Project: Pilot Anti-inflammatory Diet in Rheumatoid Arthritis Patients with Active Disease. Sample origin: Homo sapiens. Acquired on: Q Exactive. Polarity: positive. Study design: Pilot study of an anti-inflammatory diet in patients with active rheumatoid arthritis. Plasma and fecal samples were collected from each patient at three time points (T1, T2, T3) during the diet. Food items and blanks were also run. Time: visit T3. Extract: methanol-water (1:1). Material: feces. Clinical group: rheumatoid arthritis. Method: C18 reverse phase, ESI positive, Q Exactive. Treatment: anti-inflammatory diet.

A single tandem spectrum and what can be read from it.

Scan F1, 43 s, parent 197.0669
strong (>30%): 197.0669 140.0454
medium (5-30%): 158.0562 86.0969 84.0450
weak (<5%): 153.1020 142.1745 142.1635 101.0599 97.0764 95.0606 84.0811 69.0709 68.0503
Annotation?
Composition C7H9N4O3+; not identified further. Confidence 1.00.
Possible structures for C7H8N4O3 [M+H]+ (probability): 1,7-dimethyluric acid, Cn1c(=O)[nH]c2[nH]c(=O)n(C)c2c1=O: 13% | not listed: 87%
Assigned peaks: m/z 68.0503 C4H6N+ | m/z 69.0709 C5H9+ | m/z 84.0450 C4H6NO+ | m/z 95.0606 C5H7N2+ | m/z 97.0764 C5H9N2+ | m/z 101.0599 C5H9O2+ | m/z 140.0454 C5H6N3O2+ | m/z 158.0562 C5H8N3O3+ | m/z 197.0669 precursor
